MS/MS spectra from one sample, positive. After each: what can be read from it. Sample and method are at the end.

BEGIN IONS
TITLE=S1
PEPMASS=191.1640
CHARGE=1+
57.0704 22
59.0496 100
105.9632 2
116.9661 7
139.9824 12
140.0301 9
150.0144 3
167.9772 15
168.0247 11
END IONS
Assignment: Likely formula C10H22O3 ([M+H]+, ion C10H23O3+). Class: Organooxygen compounds. Estimated probability 0.99. tR 3.9 min.
Possible structures for C10H22O3 [M+H]+ (probability): 1-(1-butoxypropan-2-yloxy)propan-2-ol, CCCCOCC(C)OCC(C)O: 21%; 3-(3-butoxypropoxy)propan-1-ol, CCCCOCCCOCCCO (in silico): 5%; 2-(2-butoxypropoxy)propan-1-ol, CCCCOC(C)COC(C)CO: 4%; other: 70%
Fragment ions: m/z 59.0496 C3H7O+; m/z 57.0704 C4H9+

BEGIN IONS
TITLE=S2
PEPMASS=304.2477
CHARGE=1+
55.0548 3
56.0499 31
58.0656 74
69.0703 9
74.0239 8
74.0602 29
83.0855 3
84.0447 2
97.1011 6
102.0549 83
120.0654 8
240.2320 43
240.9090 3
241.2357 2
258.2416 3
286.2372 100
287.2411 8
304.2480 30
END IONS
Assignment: Ion formula probably C16H34NO4+. Estimated probability 0.66. tR 4.0 min.
Fragment ions: m/z 304.2480 precursor; m/z 286.2372 C16H32NO3+ loss of H2O; m/z 240.2320 C15H30NO+ loss of CH2O2 + H2O; m/z 120.0654 C4H10NO3+; m/z 102.0549 C4H8NO2+; m/z 97.1011 C7H13+; m/z 74.0602 C3H8NO+; m/z 74.0239 C2H4NO2+; m/z 69.0703 C5H9+; m/z 58.0656 C3H8N+; m/z 56.0499 C3H6N+

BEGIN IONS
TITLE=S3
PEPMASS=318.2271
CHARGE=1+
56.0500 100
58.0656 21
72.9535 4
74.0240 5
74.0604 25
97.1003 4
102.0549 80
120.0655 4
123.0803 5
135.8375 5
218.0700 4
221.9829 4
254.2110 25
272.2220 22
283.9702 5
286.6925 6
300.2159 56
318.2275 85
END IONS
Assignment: Likely formula C16H31NO5 ([M+H]+, ion C16H32NO5+). Estimated probability 0.99. tR 4.0 min.
Fragment ions: m/z 318.2275 precursor; m/z 272.2220 C15H30NO3+ loss of CH2O2; m/z 254.2110 C15H28NO2+ loss of CH2O2 + H2O; m/z 123.0803 C8H11O+; m/z 120.0655 C4H10NO3+; m/z 102.0549 C4H8NO2+; m/z 74.0604 C3H8NO+; m/z 74.0240 C2H4NO2+; m/z 58.0656 C3H8N+; m/z 56.0500 C3H6N+

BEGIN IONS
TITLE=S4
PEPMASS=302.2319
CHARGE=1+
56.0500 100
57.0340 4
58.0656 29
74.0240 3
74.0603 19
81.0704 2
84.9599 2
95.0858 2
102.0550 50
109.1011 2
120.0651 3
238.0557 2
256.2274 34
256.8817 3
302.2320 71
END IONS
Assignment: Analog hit: aminoadipic-acid-C12:0 | CCCCCCCCCCCC(=O)NC(CCCC(=O)O)C(=O)O | [M+H]+ | delta -42.0106 | -C2H2O. (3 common, 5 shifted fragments) That gives C16H31NO4 ([M+H]+). Treat the relationship as a lead only. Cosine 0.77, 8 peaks. tR 4.0 min.
Fragment ions: m/z 302.2320 precursor; m/z 120.0651 C4H10NO3+; m/z 109.1011 C8H13+; m/z 102.0550 C4H8NO2+; m/z 95.0858 C7H11+; m/z 81.0704 C6H9+; m/z 74.0603 C3H8NO+; m/z 57.0340 C3H5O+; m/z 56.0500 C3H6N+

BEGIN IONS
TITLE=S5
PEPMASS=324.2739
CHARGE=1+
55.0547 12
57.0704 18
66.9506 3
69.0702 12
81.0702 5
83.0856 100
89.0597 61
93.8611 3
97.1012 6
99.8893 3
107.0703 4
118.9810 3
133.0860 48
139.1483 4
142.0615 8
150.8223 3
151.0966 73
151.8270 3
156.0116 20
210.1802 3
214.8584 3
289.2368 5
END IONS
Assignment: Likely formula C16H34O5 ([M+NH4]+, ion C16H38NO5+). Estimated probability 0.97. tR 4.1 min.
Possible structures for C16H34O5 [M+NH4]+ (probability): 10-[2-[2-(2-hydroxyethoxy)ethoxy]ethoxy]decan-1-ol, OCCCCCCCCCCOCCOCCOCCO (in silico): 15%; 1-[2-[2-(2-hydroxyethoxy)ethoxy]ethoxy]decan-2-ol, CCCCCCCCC(O)COCCOCCOCCO: 5%; other: 80%
Fragment ions: m/z 289.2368 C16H33O4+ loss of H2O + NH3; m/z 151.0966 C6H15O4+; m/z 133.0860 C6H13O3+; m/z 97.1012 C7H13+; m/z 89.0597 C4H9O2+; m/z 83.0856 C6H11+; m/z 81.0702 C6H9+; m/z 69.0702 C5H9+; m/z 57.0704 C4H9+; m/z 55.0547 C4H7+

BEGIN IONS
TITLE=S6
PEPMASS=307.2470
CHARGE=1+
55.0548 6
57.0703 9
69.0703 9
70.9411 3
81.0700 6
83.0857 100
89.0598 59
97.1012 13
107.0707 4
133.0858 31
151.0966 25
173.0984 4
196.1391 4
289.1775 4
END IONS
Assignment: Likely formula C16H34O5 ([M+H]+, ion C16H35O5+). Estimated probability 0.92. tR 4.1 min.
Possible structures for C16H34O5 [M+H]+ (probability): 10-[2-[2-(2-hydroxyethoxy)ethoxy]ethoxy]decan-1-ol, OCCCCCCCCCCOCCOCCOCCO (in silico): 13%; other: 87%
Fragment ions: m/z 151.0966 C6H15O4+; m/z 133.0858 C6H13O3+; m/z 107.0707 C4H11O3+; m/z 97.1012 C7H13+; m/z 89.0598 C4H9O2+; m/z 83.0857 C6H11+; m/z 81.0700 C6H9+; m/z 69.0703 C5H9+; m/z 57.0703 C4H9+; m/z 55.0548 C4H7+

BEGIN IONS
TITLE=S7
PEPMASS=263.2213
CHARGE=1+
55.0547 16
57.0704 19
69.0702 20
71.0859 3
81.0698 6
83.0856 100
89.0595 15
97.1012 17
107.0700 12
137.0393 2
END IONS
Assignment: Likely formula C14H30O4 ([M+H]+, ion C14H31O4+). Estimated probability 0.96. tR 4.1 min.
Possible structures for C14H30O4 [M+H]+ (probability): 1-[2-(2-hydroxyethoxy)ethoxy]decan-2-ol, CCCCCCCCC(O)COCCOCCO: 8%; OCCCCCCCCCCOCCOCCO (in silico): 7%; other: 85%
Fragment ions: m/z 107.0700 C4H11O3+; m/z 97.1012 C7H13+; m/z 83.0856 C6H11+; m/z 81.0698 C6H9+; m/z 69.0702 C5H9+; m/z 57.0704 C4H9+; m/z 55.0547 C4H7+

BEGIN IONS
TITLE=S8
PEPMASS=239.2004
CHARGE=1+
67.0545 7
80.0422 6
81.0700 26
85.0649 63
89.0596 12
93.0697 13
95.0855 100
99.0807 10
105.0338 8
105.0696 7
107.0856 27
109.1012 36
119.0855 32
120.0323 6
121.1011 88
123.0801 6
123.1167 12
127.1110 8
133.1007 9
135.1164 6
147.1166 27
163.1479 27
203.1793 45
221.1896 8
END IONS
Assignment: Likely formula C15H26O2 ([M+H]+, ion C15H27O2+). Class: Prenol lipids. Estimated probability 0.92. tR 4.1 min.
Fragment ions: m/z 221.1896 C15H25O+ loss of H2O; m/z 203.1793 C15H23+ loss of 2 H2O; m/z 163.1479 C12H19+ loss of C3H8O2; m/z 135.1164 C10H15+; m/z 127.1110 C8H15O+; m/z 123.1167 C9H15+; m/z 123.0801 C8H11O+; m/z 121.1011 C9H13+; m/z 119.0855 C9H11+; m/z 109.1012 C8H13+; m/z 107.0856 C8H11+; m/z 105.0696 C8H9+; m/z 99.0807 C6H11O+; m/z 95.0855 C7H11+; m/z 93.0697 C7H9+; m/z 85.0649 C5H9O+; m/z 81.0700 C6H9+; m/z 67.0545 C5H7+

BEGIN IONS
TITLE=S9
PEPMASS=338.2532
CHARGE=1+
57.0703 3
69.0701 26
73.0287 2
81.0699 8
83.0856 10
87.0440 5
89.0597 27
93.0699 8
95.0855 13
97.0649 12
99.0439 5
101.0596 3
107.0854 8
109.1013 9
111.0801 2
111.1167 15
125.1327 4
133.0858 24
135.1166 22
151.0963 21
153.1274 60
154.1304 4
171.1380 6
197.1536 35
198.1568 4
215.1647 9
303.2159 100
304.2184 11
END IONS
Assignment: Likely formula C16H32O6 ([M+NH4]+, ion C16H36NO6+). Estimated probability 1.00. tR 4.1 min.
Fragment ions: m/z 303.2159 C16H31O5+ loss of H2O + NH3; m/z 171.1380 C10H19O2+; m/z 153.1274 C10H17O+; m/z 151.0963 C6H15O4+; m/z 135.1166 C10H15+; m/z 133.0858 C6H13O3+; m/z 125.1327 C9H17+; m/z 111.1167 C8H15+; m/z 109.1013 C8H13+; m/z 107.0854 C8H11+; m/z 99.0439 C5H7O2+; m/z 97.0649 C6H9O+; m/z 95.0855 C7H11+; m/z 93.0699 C7H9+; m/z 89.0597 C4H9O2+; m/z 87.0440 C4H7O2+; m/z 83.0856 C6H11+; m/z 81.0699 C6H9+; m/z 69.0701 C5H9+

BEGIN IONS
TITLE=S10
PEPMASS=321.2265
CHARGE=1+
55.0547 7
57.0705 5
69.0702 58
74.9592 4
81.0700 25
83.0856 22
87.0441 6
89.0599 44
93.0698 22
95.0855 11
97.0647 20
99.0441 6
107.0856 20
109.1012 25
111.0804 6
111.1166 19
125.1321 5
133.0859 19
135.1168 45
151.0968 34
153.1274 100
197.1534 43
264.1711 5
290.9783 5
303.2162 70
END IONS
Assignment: Likely formula C16H32O6 ([M+H]+, ion C16H33O6+). Estimated probability 0.94. tR 4.1 min.
Fragment ions: m/z 303.2162 C16H31O5+ loss of H2O; m/z 153.1274 C10H17O+; m/z 151.0968 C6H15O4+; m/z 135.1168 C10H15+; m/z 133.0859 C6H13O3+; m/z 125.1321 C9H17+; m/z 111.1166 C8H15+; m/z 111.0804 C7H11O+; m/z 109.1012 C8H13+; m/z 107.0856 C8H11+; m/z 99.0441 C5H7O2+; m/z 97.0647 C6H9O+; m/z 95.0855 C7H11+; m/z 93.0698 C7H9+; m/z 89.0599 C4H9O2+; m/z 87.0441 C4H7O2+; m/z 83.0856 C6H11+; m/z 81.0700 C6H9+; m/z 69.0702 C5H9+; m/z 57.0705 C4H9+; m/z 55.0547 C4H7+

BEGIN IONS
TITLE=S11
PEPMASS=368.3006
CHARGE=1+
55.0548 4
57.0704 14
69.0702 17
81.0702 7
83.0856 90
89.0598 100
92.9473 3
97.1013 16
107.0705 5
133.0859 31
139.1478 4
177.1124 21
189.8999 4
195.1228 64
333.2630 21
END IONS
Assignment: Likely formula C18H38O6 ([M+NH4]+, ion C18H42NO6+). Estimated probability 0.99. tR 4.1 min.
Possible structures for C18H38O6 [M+NH4]+ (probability): OCCCCCCCCCCOCCOCCOCCOCCO (in silico): 8%; 1-[2-[2-[2-(2-hydroxyethoxy)ethoxy]ethoxy]ethoxy]decan-2-ol, CCCCCCCCC(O)COCCOCCOCCOCCO: 3%; other: 89%
Fragment ions: m/z 333.2630 C18H37O5+ loss of H2O + NH3; m/z 195.1228 C8H19O5+; m/z 177.1124 C8H17O4+; m/z 133.0859 C6H13O3+; m/z 107.0705 C4H11O3+; m/z 97.1013 C7H13+; m/z 89.0598 C4H9O2+; m/z 83.0856 C6H11+; m/z 81.0702 C6H9+; m/z 69.0702 C5H9+; m/z 57.0704 C4H9+; m/z 55.0548 C4H7+

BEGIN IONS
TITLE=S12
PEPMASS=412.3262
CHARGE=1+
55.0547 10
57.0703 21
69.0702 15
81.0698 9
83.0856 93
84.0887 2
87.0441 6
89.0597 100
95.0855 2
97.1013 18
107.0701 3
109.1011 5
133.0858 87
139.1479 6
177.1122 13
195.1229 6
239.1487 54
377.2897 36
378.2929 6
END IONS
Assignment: Likely formula C20H42O7 ([M+NH4]+, ion C20H46NO7+). Class: Organooxygen compounds. Estimated probability 0.99. tR 4.2 min.
Possible structures for C20H42O7 [M+NH4]+ (probability): OCCCCCCCCCCOCCOCCOCCOCCOCCO (in silico): 9%; CCCCCCCCC(O)COCCOCCOCCOCCOCCO: 7%; other: 84%
Fragment ions: m/z 377.2897 C20H41O6+ loss of H2O + NH3; m/z 239.1487 C10H23O6+; m/z 195.1229 C8H19O5+; m/z 177.1122 C8H17O4+; m/z 139.1479 C10H19+; m/z 133.0858 C6H13O3+; m/z 109.1011 C8H13+; m/z 97.1013 C7H13+; m/z 89.0597 C4H9O2+; m/z 87.0441 C4H7O2+; m/z 83.0856 C6H11+; m/z 81.0698 C6H9+; m/z 69.0702 C5H9+; m/z 57.0703 C4H9+; m/z 55.0547 C4H7+

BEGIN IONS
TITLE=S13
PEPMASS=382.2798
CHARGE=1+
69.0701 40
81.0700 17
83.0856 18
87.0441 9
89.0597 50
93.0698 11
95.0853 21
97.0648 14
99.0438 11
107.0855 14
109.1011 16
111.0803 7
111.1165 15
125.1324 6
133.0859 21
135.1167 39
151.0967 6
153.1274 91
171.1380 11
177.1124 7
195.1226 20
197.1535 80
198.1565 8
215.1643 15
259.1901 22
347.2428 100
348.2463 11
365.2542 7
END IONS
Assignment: Likely formula C18H36O7 ([M+NH4]+, ion C18H40NO7+). Estimated probability 0.98. tR 4.2 min.
Possible structures for C18H36O7 [M+NH4]+ (probability): O=C(CCCCCCCCCO)OCCOCCOCCOCCO: 28%; other: 72%
Fragment ions: m/z 365.2542 C18H37O7+ loss of NH3; m/z 347.2428 C18H35O6+ loss of H2O + NH3; m/z 197.1535 C12H21O2+; m/z 195.1226 C8H19O5+; m/z 177.1124 C8H17O4+; m/z 171.1380 C10H19O2+; m/z 153.1274 C10H17O+; m/z 151.0967 C6H15O4+; m/z 135.1167 C10H15+; m/z 133.0859 C6H13O3+; m/z 125.1324 C9H17+; m/z 111.1165 C8H15+; m/z 111.0803 C7H11O+; m/z 109.1011 C8H13+; m/z 107.0855 C8H11+; m/z 99.0438 C5H7O2+; m/z 97.0648 C6H9O+; m/z 95.0853 C7H11+; m/z 93.0698 C7H9+; m/z 89.0597 C4H9O2+; m/z 87.0441 C4H7O2+; m/z 83.0856 C6H11+; m/z 81.0700 C6H9+; m/z 69.0701 C5H9+

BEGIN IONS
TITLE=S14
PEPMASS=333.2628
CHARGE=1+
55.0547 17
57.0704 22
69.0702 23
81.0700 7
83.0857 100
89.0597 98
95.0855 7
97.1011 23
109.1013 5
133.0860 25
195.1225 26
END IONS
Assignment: Likely formula C18H36O5 ([M+H]+, ion C18H37O5+). Estimated probability 0.92. tR 4.2 min.
Possible structures for C18H36O5 [M+H]+ (probability): C=CCCCCCCCCOCCOCCOCCOCCO (in silico): 10%; other: 90%
Fragment ions: m/z 195.1225 C8H19O5+; m/z 109.1013 C8H13+; m/z 97.1011 C7H13+; m/z 95.0855 C7H11+; m/z 83.0857 C6H11+; m/z 81.0700 C6H9+; m/z 69.0702 C5H9+; m/z 57.0704 C4H9+; m/z 55.0547 C4H7+

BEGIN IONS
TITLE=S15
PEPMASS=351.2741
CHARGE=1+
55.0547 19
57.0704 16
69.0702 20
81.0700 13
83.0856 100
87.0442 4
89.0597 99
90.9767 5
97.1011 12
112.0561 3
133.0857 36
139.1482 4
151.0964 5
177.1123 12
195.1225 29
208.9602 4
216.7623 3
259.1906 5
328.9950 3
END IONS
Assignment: Likely formula C18H38O6 ([M+H]+, ion C18H39O6+). Estimated probability 0.99. tR 4.2 min.
Possible structures for C18H38O6 [M+H]+ (probability): OCCCCCCCCCCOCCOCCOCCOCCO (in silico): 16%; 1-[2-[2-[2-(2-hydroxyethoxy)ethoxy]ethoxy]ethoxy]decan-2-ol, CCCCCCCCC(O)COCCOCCOCCOCCO: 3%; other: 81%
Fragment ions: m/z 195.1225 C8H19O5+; m/z 177.1123 C8H17O4+; m/z 151.0964 C6H15O4+; m/z 133.0857 C6H13O3+; m/z 97.1011 C7H13+; m/z 89.0597 C4H9O2+; m/z 87.0442 C4H7O2+; m/z 83.0856 C6H11+; m/z 81.0700 C6H9+; m/z 69.0702 C5H9+; m/z 57.0704 C4H9+; m/z 55.0547 C4H7+

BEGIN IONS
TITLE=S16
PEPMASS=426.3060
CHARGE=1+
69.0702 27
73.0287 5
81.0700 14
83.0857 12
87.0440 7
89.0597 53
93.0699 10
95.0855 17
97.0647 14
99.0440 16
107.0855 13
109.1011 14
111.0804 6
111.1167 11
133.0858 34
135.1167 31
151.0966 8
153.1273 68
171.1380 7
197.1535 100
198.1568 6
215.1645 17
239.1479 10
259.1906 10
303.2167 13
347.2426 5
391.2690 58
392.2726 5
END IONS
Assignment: Likely formula C20H40O8 ([M+NH4]+, ion C20H44NO8+). Estimated probability 0.97. tR 4.2 min.
Possible structures for C20H40O8 [M+NH4]+ (probability): O=C(CCCCCCCCCO)OCCOCCOCCOCCOCCO (in silico): 11%; other: 89%
Fragment ions: m/z 391.2690 C20H39O7+ loss of H2O + NH3; m/z 347.2426 C18H35O6+ loss of C2H9NO2; m/z 239.1479 C10H23O6+; m/z 215.1645 C12H23O3+; m/z 197.1535 C12H21O2+; m/z 171.1380 C10H19O2+; m/z 153.1273 C10H17O+; m/z 151.0966 C6H15O4+; m/z 135.1167 C10H15+; m/z 133.0858 C6H13O3+; m/z 111.1167 C8H15+; m/z 111.0804 C7H11O+; m/z 109.1011 C8H13+; m/z 107.0855 C8H11+; m/z 99.0440 C5H7O2+; m/z 97.0647 C6H9O+; m/z 95.0855 C7H11+; m/z 93.0699 C7H9+; m/z 89.0597 C4H9O2+; m/z 87.0440 C4H7O2+; m/z 83.0857 C6H11+; m/z 81.0700 C6H9+; m/z 73.0287 C3H5O2+; m/z 69.0702 C5H9+

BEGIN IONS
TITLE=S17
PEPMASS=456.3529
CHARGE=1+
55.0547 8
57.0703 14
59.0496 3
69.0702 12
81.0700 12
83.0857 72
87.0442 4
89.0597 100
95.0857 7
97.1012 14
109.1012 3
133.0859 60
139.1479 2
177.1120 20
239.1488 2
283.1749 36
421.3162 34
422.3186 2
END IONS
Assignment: Likely formula C22H46O8 ([M+NH4]+, ion C22H50NO8+). Estimated probability 1.00. tR 4.2 min.
Possible structures for C22H46O8 [M+NH4]+ (probability): CCCCCCCCC(O)COCCOCCOCCOCCOCCOCCO: 30%; other: 70%
Fragment ions: m/z 421.3162 C22H45O7+ loss of H2O + NH3; m/z 283.1749 C12H27O7+; m/z 177.1120 C8H17O4+; m/z 133.0859 C6H13O3+; m/z 97.1012 C7H13+; m/z 95.0857 C7H11+; m/z 89.0597 C4H9O2+; m/z 83.0857 C6H11+; m/z 81.0700 C6H9+; m/z 69.0702 C5H9+; m/z 57.0703 C4H9+; m/z 55.0547 C4H7+

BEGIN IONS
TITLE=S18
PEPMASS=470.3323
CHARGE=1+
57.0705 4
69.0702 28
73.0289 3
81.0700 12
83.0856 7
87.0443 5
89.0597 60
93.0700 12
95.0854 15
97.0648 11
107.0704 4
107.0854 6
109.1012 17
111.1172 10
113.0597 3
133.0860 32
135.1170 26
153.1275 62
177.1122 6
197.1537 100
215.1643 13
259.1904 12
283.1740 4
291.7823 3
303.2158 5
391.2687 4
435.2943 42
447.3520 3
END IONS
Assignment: Likely formula C22H44O9 ([M+NH4]+, ion C22H48NO9+). Estimated probability 0.97. tR 4.3 min.
Possible structures for C22H44O9 [M+NH4]+ (probability): O=C(CCCCCCCCCO)OCCOCCOCCOCCOCCOCCO (in silico): 12%; other: 88%
Fragment ions: m/z 435.2943 C22H43O8+ loss of H2O + NH3; m/z 391.2687 C20H39O7+ loss of C2H9NO2; m/z 215.1643 C12H23O3+; m/z 197.1537 C12H21O2+; m/z 177.1122 C8H17O4+; m/z 153.1275 C10H17O+; m/z 135.1170 C10H15+; m/z 133.0860 C6H13O3+; m/z 111.1172 C8H15+; m/z 109.1012 C8H13+; m/z 107.0854 C8H11+; m/z 97.0648 C6H9O+; m/z 95.0854 C7H11+; m/z 93.0700 C7H9+; m/z 89.0597 C4H9O2+; m/z 87.0443 C4H7O2+; m/z 83.0856 C6H11+; m/z 81.0700 C6H9+; m/z 69.0702 C5H9+

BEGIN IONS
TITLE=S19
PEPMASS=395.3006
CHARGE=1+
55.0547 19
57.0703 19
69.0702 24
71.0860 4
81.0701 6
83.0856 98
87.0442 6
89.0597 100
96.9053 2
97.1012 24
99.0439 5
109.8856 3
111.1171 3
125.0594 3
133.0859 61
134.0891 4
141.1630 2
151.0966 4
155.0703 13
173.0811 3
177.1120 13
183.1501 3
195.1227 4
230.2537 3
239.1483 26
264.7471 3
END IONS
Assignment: Likely formula C20H42O7 ([M+H]+, ion C20H43O7+). Estimated probability 0.99. tR 4.3 min.
Possible structures for C20H42O7 [M+H]+ (probability): OCCCCCCCCCCOCCOCCOCCOCCOCCO (in silico): 16%; CCCCCCCCC(O)COCCOCCOCCOCCOCCO: 4%; other: 80%
Fragment ions: m/z 239.1483 C10H23O6+; m/z 195.1227 C8H19O5+; m/z 177.1120 C8H17O4+; m/z 155.0703 C8H11O3+; m/z 133.0859 C6H13O3+; m/z 99.0439 C5H7O2+; m/z 97.1012 C7H13+; m/z 89.0597 C4H9O2+; m/z 87.0442 C4H7O2+; m/z 83.0856 C6H11+; m/z 81.0701 C6H9+; m/z 69.0702 C5H9+; m/z 57.0703 C4H9+; m/z 55.0547 C4H7+

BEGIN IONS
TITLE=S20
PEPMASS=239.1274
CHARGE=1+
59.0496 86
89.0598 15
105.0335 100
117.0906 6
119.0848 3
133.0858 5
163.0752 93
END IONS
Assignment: Likely formula C13H18O4 ([M+H]+, ion C13H19O4+). Estimated probability 0.98. tR 4.3 min.
Possible structures for C13H18O4 [M+H]+ (probability): 2-[2-(2-methoxyethoxy)ethoxy]-1-phenylethanone, COCCOCCOCC(=O)c1ccccc1: 14%; 1-(2-hydroxypropoxy)propan-2-yl benzoate, CC(O)COCC(C)OC(=O)c1ccccc1: 9%; other: 77%
Fragment ions: m/z 163.0752 C10H11O2+ loss of C3H8O2; m/z 133.0858 C6H13O3+; m/z 117.0906 C6H13O2+; m/z 105.0335 C7H5O+; m/z 89.0598 C4H9O2+; m/z 59.0496 C3H7O+

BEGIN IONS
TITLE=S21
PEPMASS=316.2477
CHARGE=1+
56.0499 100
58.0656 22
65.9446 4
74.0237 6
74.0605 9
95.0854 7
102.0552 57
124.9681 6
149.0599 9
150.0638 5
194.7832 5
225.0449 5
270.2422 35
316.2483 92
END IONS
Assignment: Composition C17H34NO4+; not identified further. Class: Carboxylic acids and derivatives. Estimated probability 1.00. tR 4.4 min.
Fragment ions: m/z 316.2483 precursor; m/z 270.2422 C16H32NO2+ loss of CH2O2; m/z 149.0599 C9H9O2+; m/z 102.0552 C4H8NO2+; m/z 95.0854 C7H11+; m/z 74.0605 C3H8NO+; m/z 74.0237 C2H4NO2+; m/z 58.0656 C3H8N+; m/z 56.0499 C3H6N+

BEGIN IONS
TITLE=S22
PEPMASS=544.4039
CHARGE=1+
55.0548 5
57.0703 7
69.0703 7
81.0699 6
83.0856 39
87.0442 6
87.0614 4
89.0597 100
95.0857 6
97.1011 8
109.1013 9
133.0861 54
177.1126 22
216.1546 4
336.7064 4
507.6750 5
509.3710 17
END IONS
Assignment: Likely formula C26H54O10 ([M+NH4]+, ion C26H58NO10+). Estimated probability 0.99. tR 4.4 min.
Possible structures for C26H54O10 [M+NH4]+ (probability): CCCCCCCCC(O)COCCOCCOCCOCCOCCOCCOCCOCCO: 34%; OCCCCCCCCCCOCCOCCOCCOCCOCCOCCOCCOCCO (in silico): 5%; other: 61%
Fragment ions: m/z 177.1126 C8H17O4+; m/z 133.0861 C6H13O3+; m/z 109.1013 C8H13+; m/z 97.1011 C7H13+; m/z 95.0857 C7H11+; m/z 89.0597 C4H9O2+; m/z 87.0442 C4H7O2+; m/z 83.0856 C6H11+; m/z 81.0699 C6H9+; m/z 69.0703 C5H9+; m/z 57.0703 C4H9+; m/z 55.0548 C4H7+

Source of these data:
Sample origin: Homo sapiens
Instrument: Q Exactive
Sample: time: 19:00 h; extract: 80% methanol; material: saliva
Study: SEED - Saliva Dataset
